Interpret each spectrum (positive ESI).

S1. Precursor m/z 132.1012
ion at 86.095, 100.0 "C5H12N+ (CH2O2 lost)" / ion at 116.973, 36.8 / ion at 118.964, 6.5 / ion at 132.101, 62.7 "precursor".
Interpretation: Likely formula C6H13NO2 ([M+H]+, ion C6H14NO2+). Class: Carboxylic acids and derivatives. (p = 0.92). It comes off at 544 s.
Possible structures for C6H13NO2 [M+H]+ (probability): Isoleucine, CCC(C)C(N)C(=O)O 30%; Leucine, CC(C)CC(N)C(=O)O 5%; not listed 65%

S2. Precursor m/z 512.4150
ion at 89.062, 8.4 / ion at 117.090, 2.4 / ion at 133.086, 42.2 "C6H13O3+" / ion at 177.111, 25.6 "C8H17O4+" / ion at 177.179, 4.3 / ion at 178.118, 4.0 / ion at 181.092, 3.2 / ion at 221.140, 2.3 / ion at 239.153, 5.7 / ion at 255.233, 2.8 / ion at 283.173, 7.1 "C12H27O7+" / ion at 300.089, 3.6 / ion at 327.202, 100.0 "C14H31O8+ (C12H27N lost)" / ion at 328.204, 14.5 / ion at 329.214, 3.0 / ion at 331.972, 2.2 / ion at 345.060, 2.4 / ion at 360.839, 2.9 / ion at 379.147, 2.2 / ion at 385.702, 2.3 / ion at 395.485, 2.4 / ion at 396.987, 3.5 / ion at 451.485, 2.6 / ion at 453.495, 3.1 / ion at 480.095, 3.1 / ion at 492.437, 2.3 / ion at 495.388, 9.2 "C26H55O8+ (NH3 lost)" / ion at 496.404, 2.8 / ion at 498.314, 2.6 / ion at 498.491, 6.5 / ion at 499.102, 2.2 / ion at 504.327, 3.2 / ion at 507.496, 13.7 / ion at 508.003, 3.5 / ion at 508.540, 2.1 / ion at 512.418, 51.3 "precursor".
Interpretation: Likely formula C26H54O8 ([M+NH4]+, ion C26H58NO8+). (p = 0.92). It comes off at 392 s.
Possible structures for C26H54O8 [M+NH4]+ (probability): Dodecylheptaglycol, CCCCCCCCCCCCOCCOCCOCCOCCOCCOCCOCCO 18%; CCCCCCCCCCC(C)OCCOCCOCCOCCOCCOCCOCCO (in silico) 7%; CCCCCCCC(CCCC)OCCOCCOCCOCCOCCOCCOCCO 6%; not listed 69%

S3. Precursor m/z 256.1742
ion at 89.059, 12.6 "C4H9O2+ (C6H17NO4 lost)" / ion at 125.106, 2.8 / ion at 133.085, 41.3 "C6H13O3+ (C4H13NO3 lost)" / ion at 162.990, 4.7 / ion at 177.109, 4.7 / ion at 183.912, 3.0 / ion at 200.926, 4.6 / ion at 215.027, 5.9 / ion at 219.215, 4.0 / ion at 236.948, 8.6 / ion at 238.951, 4.1 / ion at 239.109, 4.6 / ion at 239.150, 100.0 "C10H23O6+ (NH3 lost)" / ion at 239.725, 2.1 / ion at 240.151, 10.4 / ion at 241.147, 4.2.
Interpretation: Ion formula C10H26NO6+; adduct and structure open. Another ion of the same compound would help confirm this. (p = 0.91). It comes off at 85 s.

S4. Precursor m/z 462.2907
ion at 89.062, 5.4 "C4H9O2+" / ion at 101.062, 4.2 / ion at 133.085, 6.6 "C6H13O3+" / ion at 145.084, 3.1 / ion at 151.101, 2.1 / ion at 177.114, 3.3 / ion at 189.109, 3.1 / ion at 195.121, 2.1 / ion at 233.144, 3.7 / ion at 295.172, 3.0 / ion at 339.201, 2.4 / ion at 393.208, 5.1 / ion at 445.264, 100.0 "C19H41O11+ (NH3 lost)" / ion at 446.265, 19.3 / ion at 447.274, 3.7 / ion at 462.293, 19.1 "precursor".
Interpretation: Likely formula C19H40O11 ([M+NH4]+, ion C19H44NO11+). Class: Glycerolipids. (p = 0.95). It comes off at 149 s.
Possible structures for C19H40O11 [M+NH4]+ (probability): OCCOCCOCCOCCOCCOCC(O)COCCOCCOCCO (in silico) 6%; OCCOCCOCCOCCOCC(O)COCCOCCOCCOCCO (in silico) 4%; not listed 90%

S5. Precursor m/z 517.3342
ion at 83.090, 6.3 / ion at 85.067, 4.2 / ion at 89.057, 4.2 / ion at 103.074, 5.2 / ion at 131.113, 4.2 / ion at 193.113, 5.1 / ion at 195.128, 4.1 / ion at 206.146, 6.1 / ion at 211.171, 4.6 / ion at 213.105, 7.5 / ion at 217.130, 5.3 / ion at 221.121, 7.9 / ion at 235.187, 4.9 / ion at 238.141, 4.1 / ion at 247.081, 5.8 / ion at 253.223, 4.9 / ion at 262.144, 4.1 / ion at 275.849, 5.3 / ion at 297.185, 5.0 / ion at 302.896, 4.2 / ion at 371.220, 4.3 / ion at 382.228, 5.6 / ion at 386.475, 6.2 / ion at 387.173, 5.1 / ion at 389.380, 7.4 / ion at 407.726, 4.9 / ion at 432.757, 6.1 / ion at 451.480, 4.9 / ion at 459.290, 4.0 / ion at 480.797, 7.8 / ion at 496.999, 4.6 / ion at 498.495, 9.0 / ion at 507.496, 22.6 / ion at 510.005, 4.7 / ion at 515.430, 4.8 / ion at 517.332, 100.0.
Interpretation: Unknown. It comes off at 360 s.

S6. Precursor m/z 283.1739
ion at 89.060, 26.8 "C4H9O2+ (piece *CCOCCO)" / ion at 90.064, 2.2 / ion at 107.070, 1.3 / ion at 133.086, 47.7 "C6H13O3+ (piece *CCOCCOCCO)" / ion at 134.090, 2.8 / ion at 151.096, 1.0 "C6H15O4+ (piece *OCCOCCOCCO)" / ion at 177.111, 27.3 "C8H17O4+ (piece *CCOCCOCCOCCO)" / ion at 178.117, 2.2 / ion at 195.122, 4.5 "C8H19O5+ (piece *OCCOCCOCCOCCO)" / ion at 221.138, 2.1 / ion at 239.148, 5.9 "C10H23O6+ (C2H4O lost)" / ion at 283.175, 100.0 "precursor".
Interpretation: Neutral formula C12H26O7 ([M+H]+); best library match Hexaethylene glycol, SMILES OCCOCCOCCOCCOCCOCCO. Isomers are not excluded. Belongs to Organooxygen compounds. It comes off at 127 s.

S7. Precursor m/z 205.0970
ion at 115.086, 2.2 / ion at 129.053, 3.3 / ion at 132.080, 6.2 "C9H10N+ (C2H3NO2 lost)" / ion at 144.085, 7.1 / ion at 146.057, 7.2 / ion at 159.094, 2.9 / ion at 163.948, 3.3 / ion at 163.963, 2.6 / ion at 170.966, 2.9 / ion at 181.015, 3.3 / ion at 181.048, 2.4 / ion at 186.957, 3.1 / ion at 188.071, 100.0 "C11H10NO2+ (NH3 lost)" / ion at 189.069, 12.0 / ion at 205.097, 21.0 "precursor".
Interpretation: [M+H]+ of Tryptophan (C11H12N2O2); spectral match. NC(Cc1c[nH]c2ccccc12)C(=O)O The spectrum does not separate it from O=C(O)CNCc1c[nH]c2ccccc12. Class: Indoles and derivatives. It comes off at 65 s.

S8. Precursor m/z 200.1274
ion at 95.086, 3.5 / ion at 95.098, 4.8 / ion at 106.945, 4.7 / ion at 112.110, 3.4 / ion at 154.122, 100.0 "C9H16NO+ (CH2O2 lost)" / ion at 154.147, 7.9 / ion at 154.175, 6.5 / ion at 155.121, 11.1 / ion at 162.033, 4.2 / ion at 178.066, 4.4 / ion at 182.117, 3.0 / ion at 183.960, 2.7 / ion at 194.990, 2.4 / ion at 200.129, 83.7 "precursor".
Interpretation: Likely formula C10H17NO3 ([M+H]+, ion C10H18NO3+). Class: Carboxylic acids and derivatives. (p = 0.91). It comes off at 124 s.

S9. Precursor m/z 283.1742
ion at 89.060, 19.0 "C4H9O2+ (piece *CCOCCO)" / ion at 89.086, 1.0 / ion at 90.065, 2.4 / ion at 91.076, 0.8 / ion at 107.071, 1.7 / ion at 133.086, 38.8 "C6H13O3+ (piece *CCOCCOCCO)" / ion at 134.089, 3.3 / ion at 151.096, 1.8 "C6H15O4+ (piece *OCCOCCOCCO)" / ion at 177.112, 24.4 "C8H17O4+ (piece *CCOCCOCCOCCO)" / ion at 178.119, 1.0 / ion at 195.122, 4.3 "C8H19O5+ (piece *OCCOCCOCCOCCO)" / ion at 221.139, 2.2 / ion at 239.151, 5.7 "C10H23O6+ (C2H4O lost)" / ion at 240.157, 1.2 / ion at 283.176, 100.0 "precursor".
Interpretation: [M+H]+ of Hexaethylene glycol (C12H26O7); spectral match. OCCOCCOCCOCCOCCOCCO Isomers are not excluded. Compound class: Organooxygen compounds. It comes off at 125 s.

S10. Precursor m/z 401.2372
ion at 89.061, 12.0 "C4H9O2+" / ion at 101.061, 13.5 "C5H9O2+" / ion at 107.073, 2.7 / ion at 117.086, 2.4 / ion at 121.081, 2.4 / ion at 131.066, 2.6 / ion at 132.097, 3.5 / ion at 133.087, 27.8 "C6H13O3+" / ion at 145.085, 10.9 "C7H13O3+" / ion at 151.097, 13.2 "C6H15O4+" / ion at 157.136, 2.5 / ion at 163.101, 2.9 / ion at 177.111, 11.7 "C8H17O4+" / ion at 178.115, 4.8 / ion at 189.114, 13.8 "C9H17O4+" / ion at 190.113, 2.9 / ion at 195.123, 11.7 "C8H19O5+" / ion at 207.124, 12.2 "C9H19O5+ (C8H18O5 lost)" / ion at 239.147, 8.2 "C10H23O6+ (C7H14O4 lost)" / ion at 241.156, 2.4 / ion at 245.018, 2.0 / ion at 251.142, 5.2 / ion at 258.888, 2.3 / ion at 269.157, 2.4 "C11H25O7+ (C6H12O3 lost)" / ion at 271.086, 2.1 / ion at 313.191, 4.6 / ion at 314.194, 2.9 / ion at 328.200, 1.9 / ion at 338.891, 2.8 / ion at 356.253, 3.4 / ion at 357.213, 9.6 "C15H33O9+ (C2H4O lost)" / ion at 365.143, 2.1 / ion at 383.098, 2.8 / ion at 383.225, 2.3 "C17H35O9+ (H2O lost)" / ion at 395.781, 3.0 / ion at 401.240, 100.0 "precursor".
Interpretation: Likely formula C17H36O10 ([M+H]+, ion C17H37O10+). (p = 0.93). It comes off at 141 s.

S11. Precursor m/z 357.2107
ion at 87.046, 2.9 "C4H7O2+" / ion at 89.059, 28.2 "C4H9O2+" / ion at 99.044, 3.0 "C5H7O2+" / ion at 101.060, 28.0 "C5H9O2+" / ion at 102.062, 3.2 / ion at 107.070, 10.2 "C4H11O3+" / ion at 129.057, 2.7 / ion at 133.086, 14.7 "C6H13O3+" / ion at 133.119, 3.6 / ion at 134.088, 3.2 / ion at 137.082, 3.9 "C5H13O4+" / ion at 145.084, 40.3 "C7H13O3+" / ion at 147.117, 2.6 "C11H15+" / ion at 151.094, 11.4 / ion at 161.080, 2.4 "C7H13O4+ (C8H20O5 lost)" / ion at 177.116, 7.7 / ion at 189.110, 15.1 / ion at 195.122, 5.2 "C8H19O5+ (C7H14O4 lost)" / ion at 207.123, 7.6 "C9H19O5+ (C6H14O4 lost)" / ion at 220.934, 2.3 / ion at 233.139, 3.6 / ion at 243.066, 2.5 / ion at 251.154, 3.9 / ion at 269.160, 6.2 "C11H25O7+ (C4H8O2 lost)" / ion at 295.171, 8.5 / ion at 301.144, 3.5 / ion at 313.185, 2.9 "C13H29O8+ (C2H4O lost)" / ion at 333.281, 3.4 / ion at 336.890, 2.4 / ion at 339.210, 2.6 / ion at 341.230, 2.2 / ion at 342.217, 2.3 / ion at 343.195, 2.3 "C14H31O9+ (CH2 lost)" / ion at 355.159, 2.9 / ion at 355.283, 3.4 / ion at 357.210, 100.0 "precursor".
Interpretation: Likely formula C15H32O9 ([M+H]+, ion C15H33O9+). (p = 0.95). It comes off at 132 s.
Possible structures for C15H32O9 [M+H]+ (probability): 1,3-bis[2-[2-(2-hydroxyethoxy)ethoxy]ethoxy]propan-2-ol, OCCOCCOCCOCC(O)COCCOCCOCCO 8%; OCCOCCOCC(COCCOCCO)OCCOCCO 8%; OCCOCCOCCOCCOCCOCCOCC(O)CO 4%; not listed 80%

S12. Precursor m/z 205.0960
ion at 115.074, 2.4 / ion at 118.063, 3.4 / ion at 132.078, 2.6 / ion at 144.083, 2.1 / ion at 145.021, 2.4 / ion at 146.060, 18.4 "C9H8NO+ (C2H5NO lost)" / ion at 163.087, 2.1 / ion at 179.129, 3.4 / ion at 186.970, 3.4 / ion at 188.070, 100.0 "C11H10NO2+ (NH3 lost)" / ion at 189.072, 9.1 / ion at 205.097, 11.2 "precursor".
Interpretation: Neutral formula C11H12N2O2 ([M+H]+); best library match Tryptophan, SMILES NC(Cc1c[nH]c2ccccc12)C(=O)O. The spectrum does not separate it from O=C(O)CNCc1c[nH]c2ccccc12. Class: Indoles and derivatives. It comes off at 67 s.

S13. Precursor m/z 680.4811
ion at 90.973, 7.4 / ion at 175.133, 6.2 / ion at 177.001, 6.6 / ion at 205.091, 8.1 / ion at 208.914, 6.9 / ion at 221.070, 12.9 / ion at 245.031, 8.3 / ion at 259.982, 8.4 / ion at 261.130, 8.7 "C19H17O+" / ion at 306.279, 9.4 "C20H36NO+" / ion at 327.079, 36.4 / ion at 343.780, 7.2 / ion at 344.817, 10.1 / ion at 383.145, 29.4 "C22H24O4P+" / ion at 384.144, 7.3 / ion at 423.793, 6.6 / ion at 439.004, 8.4 / ion at 439.211, 19.2 / ion at 440.218, 10.5 / ion at 443.789, 11.6 / ion at 444.254, 6.1 / ion at 458.735, 7.1 / ion at 469.399, 8.7 / ion at 495.263, 38.4 "C30H40O4P+ (C12H27N lost)" / ion at 496.269, 23.9 / ion at 551.337, 27.6 / ion at 552.322, 21.9 "C33H47NO4P+ (C9H20 lost)" / ion at 556.676, 9.9 / ion at 607.323, 7.9 / ion at 607.389, 28.2 "C38H56O4P+ (C4H11N lost)" / ion at 608.386, 15.4 "C37H55NO4P+ (C5H12 lost)" / ion at 643.443, 7.8 / ion at 663.456, 100.0 "C42H64O4P+ (NH3 lost)" / ion at 664.457, 53.7 "C41H63NO4P+ (CH4 lost)" / ion at 665.456, 23.8 / ion at 678.547, 7.3.
Interpretation: Ion formula C42H67NO4P+; adduct and structure open. Another ion of the same compound would help confirm this. (p = 0.90). It comes off at 538 s.

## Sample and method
Source: Homo sapiens
Mass spectrometer: maXis
Study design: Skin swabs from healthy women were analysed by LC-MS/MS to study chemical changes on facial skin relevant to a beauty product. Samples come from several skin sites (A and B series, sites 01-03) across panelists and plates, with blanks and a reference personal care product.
Run details: extract: ethanol-water 1:1; method: C18 reverse phase, ESI positive, maXis; material: facial skin swab; clinical group: healthy
Title: Shiseido skin samples
